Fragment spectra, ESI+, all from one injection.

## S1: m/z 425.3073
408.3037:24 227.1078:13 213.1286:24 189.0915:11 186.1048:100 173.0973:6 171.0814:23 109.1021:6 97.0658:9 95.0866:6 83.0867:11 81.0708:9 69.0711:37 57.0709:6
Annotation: Composition C28H41O3+; not identified further. (p = 1.00). It comes off at 6.2 min.
Peaks:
- m/z 227.1078 C15H15O2+ (loss of C13H26O)
- m/z 213.1286 C15H17O+
- m/z 189.0915 C12H13O2+
- m/z 173.0973 C12H13O+
- m/z 171.0814 C12H11O+
- m/z 109.1021 C8H13+
- m/z 97.0658 C6H9O+
- m/z 95.0866 C7H11+
- m/z 83.0867 C6H11+
- m/z 81.0708 C6H9+
- m/z 69.0711 C5H9+
- m/z 57.0709 C4H9+

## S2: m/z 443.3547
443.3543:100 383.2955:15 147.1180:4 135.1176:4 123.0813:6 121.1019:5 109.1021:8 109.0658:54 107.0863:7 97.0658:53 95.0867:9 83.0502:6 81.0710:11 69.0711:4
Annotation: Level 3: related to the [M+H]+ ion of testosterone 4-methylvalerate, CC(C)CCC(=O)OC1CCC2C3CCC4=CC(=O)CCC4(C)C3CCC12C, with +C4H8 (+56.0626 Da). That gives C29H46O3 ([M+H]+). The formula is firmer than the structure. It comes off at 6.3 min.
Peaks:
- m/z 443.3543 C29H47O3+ precursor
- m/z 147.1180 C11H15+
- m/z 135.1176 C10H15+
- m/z 123.0813 C8H11O+
- m/z 121.1019 C9H13+
- m/z 109.0658 C7H9O+
- m/z 107.0863 C8H11+
- m/z 97.0658 C6H9O+
- m/z 95.0867 C7H11+
- m/z 83.0502 C5H7O+
- m/z 81.0710 C6H9+
- m/z 69.0711 C5H9+

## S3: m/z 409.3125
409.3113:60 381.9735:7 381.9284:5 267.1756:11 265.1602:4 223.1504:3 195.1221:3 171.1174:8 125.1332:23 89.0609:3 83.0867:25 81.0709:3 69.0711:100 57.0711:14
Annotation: Composition C28H41O2+; not identified further. (p = 0.97). It comes off at 6.3 min.
Peaks:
- m/z 409.3113 C28H41O2+ precursor
- m/z 267.1756 C19H23O+ (loss of C9H18O)
- m/z 171.1174 C13H15+
- m/z 125.1332 C9H17+
- m/z 83.0867 C6H11+
- m/z 69.0711 C5H9+
- m/z 57.0711 C4H9+
Structure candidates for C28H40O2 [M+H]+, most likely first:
- Tricholimbrin C, Cc1c2c(cc3c1CCC1(C)C3C(=O)CC1C(C)C=CC(C)C(C)C)CCC(O)C2 0.07
- Citreoanthrasteroide A, Cc1c2c(cc3c1C(=O)CC1(C)C3CCC1C(C)C=CC(C)C(C)C)CCC(O)C2 0.03
- something else 0.90

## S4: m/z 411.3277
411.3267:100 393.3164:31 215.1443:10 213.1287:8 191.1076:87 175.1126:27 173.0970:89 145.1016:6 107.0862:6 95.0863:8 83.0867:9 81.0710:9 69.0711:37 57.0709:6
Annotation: Composition C28H43O2+; not identified further. Likely class: Steroids and steroid derivatives. (p = 1.00). It comes off at 6.4 min.
Peaks:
- m/z 411.3267 C28H43O2+ precursor
- m/z 393.3164 C28H41O+ (loss of H2O)
- m/z 215.1443 C15H19O+ (loss of C13H24O)
- m/z 213.1287 C15H17O+ (loss of C13H26O)
- m/z 191.1076 C12H15O2+
- m/z 175.1126 C12H15O+
- m/z 173.0970 C12H13O+
- m/z 145.1016 C11H13+
- m/z 107.0862 C8H11+
- m/z 95.0863 C7H11+
- m/z 83.0867 C6H11+
- m/z 81.0710 C6H9+
- m/z 69.0711 C5H9+
- m/z 57.0709 C4H9+

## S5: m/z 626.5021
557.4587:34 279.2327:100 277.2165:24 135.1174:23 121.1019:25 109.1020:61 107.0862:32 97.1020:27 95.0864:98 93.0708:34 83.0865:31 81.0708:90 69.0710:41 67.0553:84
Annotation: Ion C36H68NO7+, likely [M+NH4]+ of C36H64O7; structure open. Likely class: Fatty Acyls. (p = 0.93). It comes off at 6.4 min.
Peaks:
- m/z 279.2327 C18H31O2+
- m/z 277.2165 C18H29O2+
- m/z 135.1174 C10H15+
- m/z 121.1019 C9H13+
- m/z 109.1020 C8H13+
- m/z 107.0862 C8H11+
- m/z 97.1020 C7H13+
- m/z 95.0864 C7H11+
- m/z 93.0708 C7H9+
- m/z 83.0865 C6H11+
- m/z 81.0708 C6H9+
- m/z 69.0710 C5H9+
- m/z 67.0553 C5H7+

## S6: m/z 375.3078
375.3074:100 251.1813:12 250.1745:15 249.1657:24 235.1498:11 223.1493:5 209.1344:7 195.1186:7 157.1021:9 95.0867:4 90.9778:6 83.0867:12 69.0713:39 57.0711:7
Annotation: Composition C28H39+; not identified further. (p = 1.00). It comes off at 6.5 min.
Peaks:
- m/z 375.3074 C28H39+ precursor
- m/z 251.1813 C19H23+ (loss of C9H16)
- m/z 249.1657 C19H21+ (loss of C9H18)
- m/z 235.1498 C18H19+ (loss of C10H20)
- m/z 223.1493 C17H19+ (loss of C11H20)
- m/z 209.1344 C16H17+ (loss of C12H22)
- m/z 195.1186 C15H15+ (loss of C13H24)
- m/z 157.1021 C12H13+
- m/z 95.0867 C7H11+
- m/z 83.0867 C6H11+
- m/z 69.0713 C5H9+
- m/z 57.0711 C4H9+

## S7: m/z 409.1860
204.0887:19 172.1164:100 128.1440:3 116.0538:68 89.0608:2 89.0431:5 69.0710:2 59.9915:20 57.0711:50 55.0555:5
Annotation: Unknown. It comes off at 6.5 min.

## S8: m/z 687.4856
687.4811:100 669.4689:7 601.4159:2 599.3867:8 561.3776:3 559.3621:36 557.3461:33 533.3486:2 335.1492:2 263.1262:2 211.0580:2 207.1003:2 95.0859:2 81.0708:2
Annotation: No annotation. It comes off at 6.6 min.

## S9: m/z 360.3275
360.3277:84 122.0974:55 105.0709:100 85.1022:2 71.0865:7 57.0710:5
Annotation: Ion C24H42NO+, likely [M+H]+ of C24H41NO; structure open. Likely class: Fatty Acyls. (p = 0.99). It comes off at 6.6 min.
Peaks:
- m/z 360.3277 C24H42NO+ precursor
- m/z 122.0974 C8H12N+
- m/z 105.0709 C8H9+
- m/z 71.0865 C5H11+
- m/z 57.0710 C4H9+
Structure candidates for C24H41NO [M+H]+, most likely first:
- C16 0 N-Acyl 2-phenylethylamine, CCCCCCCCCCCCCCCC(=O)NCCc1ccccc1 0.30
- something else 0.70

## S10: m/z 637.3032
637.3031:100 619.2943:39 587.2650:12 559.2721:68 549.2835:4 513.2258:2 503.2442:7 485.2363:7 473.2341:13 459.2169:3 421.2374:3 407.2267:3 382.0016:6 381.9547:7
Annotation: Ion C37H41N4O6+, likely [M+H]+ of C37H40N4O6; structure open. Likely class: Tetrapyrroles and derivatives. (p = 0.95). It comes off at 6.6 min.
Peaks:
- m/z 637.3031 C37H41N4O6+ precursor
- m/z 619.2943 C37H39N4O5+ (loss of H2O)
- m/z 587.2650 C36H35N4O4+ (loss of CH6O2)
- m/z 559.2721 C35H35N4O3+ (loss of C2H6O3)
- m/z 549.2835 C34H37N4O3+ (loss of C3H4O3)

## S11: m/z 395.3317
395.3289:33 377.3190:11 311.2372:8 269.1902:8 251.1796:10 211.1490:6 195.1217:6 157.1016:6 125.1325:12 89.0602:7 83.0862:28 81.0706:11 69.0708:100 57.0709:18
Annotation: Ion C28H43O+, likely [M+H]+ of C28H42O; structure open. Likely class: Steroids and steroid derivatives. (p = 0.76). It comes off at 6.7 min.
Peaks:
- m/z 395.3289 C28H43O+ precursor
- m/z 377.3190 C28H41+ (loss of H2O)
- m/z 311.2372 C22H31O+ (loss of C6H12)
- m/z 269.1902 C19H25O+ (loss of C9H18)
- m/z 251.1796 C19H23+ (loss of C9H20O)
- m/z 211.1490 C16H19+ (loss of C12H24O)
- m/z 157.1016 C12H13+
- m/z 125.1325 C9H17+
- m/z 83.0862 C6H11+
- m/z 81.0706 C6H9+
- m/z 69.0708 C5H9+
- m/z 57.0709 C4H9+
Structure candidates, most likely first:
- CC(C)C(C)C=CC(C)C1CC=C2C3=C(CCC21C)C1(C)CCC(O)CC1=CC3 as [M+H]+ 0.24
- Cerevisterol, CC(C)C(C)C=CC(C)C1CCC2C3=CC(O)C4(O)CC(O)CCC4(C)C3CCC21C as [M+H-2H2O]+ 0.14
- something else 0.62

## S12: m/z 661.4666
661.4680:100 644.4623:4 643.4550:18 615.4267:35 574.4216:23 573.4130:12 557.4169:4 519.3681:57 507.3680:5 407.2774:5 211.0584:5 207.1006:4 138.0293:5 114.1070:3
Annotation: Ion C37H66NaO8+, likely [M+Na]+ of C37H66O8; structure open. Likely class: Fatty Acyls. (p = 0.95). It comes off at 6.8 min.
Peaks:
- m/z 661.4680 C37H66NaO8+ precursor
- m/z 643.4550 C37H64NaO7+ (loss of H2O)
- m/z 615.4267 C35H60NaO7+ (loss of C2H6O)
- m/z 211.0584 C8H12NaO5+
Structure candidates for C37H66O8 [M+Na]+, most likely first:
- CCCCCCCCCCCCCCCC(=O)OCC(O)COC(=O)CC=CCC1C(O)CC(O)C1C=CC(O)CCCCC 0.10
- Bullatalicin, CCCCCCCCCCC(O)C1CCC(C(O)CCC(O)C2CCC(CCCCCCCC(O)CC3=CC(C)OC3=O)O2)O1 0.07
- CCCCCCCCCCCCCCCC(=O)OC(CO)COC(=O)CC=CCC1C(O)CC(O)C1C=CC(O)CCCCC 0.05
- something else 0.78

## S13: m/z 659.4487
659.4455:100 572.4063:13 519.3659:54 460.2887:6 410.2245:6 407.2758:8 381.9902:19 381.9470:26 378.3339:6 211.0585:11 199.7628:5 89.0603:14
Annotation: No confident match or formula. It comes off at 6.9 min.

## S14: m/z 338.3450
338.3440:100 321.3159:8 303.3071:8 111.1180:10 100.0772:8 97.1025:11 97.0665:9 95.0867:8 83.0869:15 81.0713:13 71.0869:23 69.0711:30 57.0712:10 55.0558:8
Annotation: [M+H]+ of FA 22:1 amide, C22H43NO. (p = 0.92). It comes off at 6.9 min.
Peaks:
- m/z 338.3440 C22H44NO+ precursor
- m/z 321.3159 C22H41O+ (loss of NH3)
- m/z 303.3071 C22H39+ (loss of H2O + NH3)
- m/z 111.1180 C8H15+
- m/z 100.0772 C5H10NO+
- m/z 97.1025 C7H13+
- m/z 97.0665 C6H9O+
- m/z 95.0867 C7H11+
- m/z 83.0869 C6H11+
- m/z 81.0713 C6H9+
- m/z 71.0869 C5H11+
- m/z 69.0711 C5H9+
- m/z 57.0712 C4H9+
- m/z 55.0558 C4H7+

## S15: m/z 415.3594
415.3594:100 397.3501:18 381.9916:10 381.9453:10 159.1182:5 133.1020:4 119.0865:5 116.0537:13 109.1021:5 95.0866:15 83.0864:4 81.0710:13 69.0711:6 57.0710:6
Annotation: Tentative composition C28H47O2+. (p = 0.86). It comes off at 6.9 min.
Peaks:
- m/z 415.3594 C28H47O2+ precursor
- m/z 397.3501 C28H45O+ (loss of H2O)
- m/z 159.1182 C12H15+
- m/z 133.1020 C10H13+
- m/z 119.0865 C9H11+
- m/z 109.1021 C8H13+
- m/z 95.0866 C7H11+
- m/z 83.0864 C6H11+
- m/z 81.0710 C6H9+
- m/z 69.0711 C5H9+
- m/z 57.0710 C4H9+

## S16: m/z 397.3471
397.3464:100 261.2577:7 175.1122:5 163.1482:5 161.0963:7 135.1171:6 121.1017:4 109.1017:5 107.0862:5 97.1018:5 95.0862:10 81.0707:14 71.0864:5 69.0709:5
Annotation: Ion C28H45O+, likely [M+H]+ of C28H44O; structure open. Likely class: Steroids and steroid derivatives. (p = 0.78). It comes off at 7.7 min.
Peaks:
- m/z 397.3464 C28H45O+ precursor
- m/z 261.2577 C19H33+ (loss of C9H12O)
- m/z 175.1122 C12H15O+
- m/z 163.1482 C12H19+
- m/z 161.0963 C11H13O+
- m/z 135.1171 C10H15+
- m/z 121.1017 C9H13+
- m/z 109.1017 C8H13+
- m/z 107.0862 C8H11+
- m/z 97.1018 C7H13+
- m/z 95.0862 C7H11+
- m/z 81.0707 C6H9+
- m/z 71.0864 C5H11+
- m/z 69.0709 C5H9+

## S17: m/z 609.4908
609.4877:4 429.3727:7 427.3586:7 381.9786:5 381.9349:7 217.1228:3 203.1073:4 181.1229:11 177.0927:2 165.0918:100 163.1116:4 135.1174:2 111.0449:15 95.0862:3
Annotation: Composition C40H65O4+; not identified further. (p = 0.92). It comes off at 7.7 min.
Peaks:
- m/z 609.4877 C40H65O4+ precursor
- m/z 429.3727 C29H49O2+ (loss of C11H16O2)
- m/z 427.3586 C29H47O2+ (loss of C11H18O2)
- m/z 181.1229 C11H17O2+
- m/z 165.0918 C10H13O2+
- m/z 111.0449 C6H7O2+

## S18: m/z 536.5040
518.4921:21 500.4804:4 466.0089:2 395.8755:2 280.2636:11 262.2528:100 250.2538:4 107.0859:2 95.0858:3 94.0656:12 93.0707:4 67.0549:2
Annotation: Ion C34H66NO3+, likely [M+H]+ of C34H65NO3; structure open. (p = 0.95). It comes off at 7.8 min.
Peaks:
- m/z 518.4921 C34H64NO2+ (loss of H2O)
- m/z 280.2636 C18H34NO+
- m/z 262.2528 C18H32N+
- m/z 94.0656 C6H8N+

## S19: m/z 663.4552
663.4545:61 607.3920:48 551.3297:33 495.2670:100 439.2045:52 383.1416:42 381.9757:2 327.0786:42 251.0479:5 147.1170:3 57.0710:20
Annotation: No confident match or formula. It comes off at 8.1 min.

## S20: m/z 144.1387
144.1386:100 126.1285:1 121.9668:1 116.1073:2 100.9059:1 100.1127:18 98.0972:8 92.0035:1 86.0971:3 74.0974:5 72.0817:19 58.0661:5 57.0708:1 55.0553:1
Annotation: Ion C8H18NO+, likely [M+H]+ of C8H17NO; structure open. (p = 0.92). It comes off at 8.4 min.
Peaks:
- m/z 144.1386 C8H18NO+ precursor
- m/z 126.1285 C8H16N+ (loss of H2O)
- m/z 116.1073 C6H14NO+ (loss of C2H4)
- m/z 100.1127 C6H14N+ (loss of C2H4O)
- m/z 98.0972 C6H12N+ (loss of C2H6O)
- m/z 86.0971 C5H12N+ (loss of C3H6O)
- m/z 74.0974 C4H12N+ (loss of C4H6O)
- m/z 72.0817 C4H10N+ (loss of C4H8O)
- m/z 58.0661 C3H8N+ (loss of C5H10O)
Structure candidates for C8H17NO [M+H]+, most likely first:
- 3-(diethylamino)butan-2-one, CCN(CC)C(C)C(C)=O 0.26
- something else 0.74

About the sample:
Organism: Amorphophallus paeoniifolius
Instrument: Q Exactive
Preparation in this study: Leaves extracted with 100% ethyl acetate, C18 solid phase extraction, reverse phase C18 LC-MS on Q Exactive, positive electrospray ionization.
Extract: ethyl acetate (100%)
Method: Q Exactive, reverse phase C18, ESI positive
Material: leaves
Data set: sdiv ecometabolomics toydataset
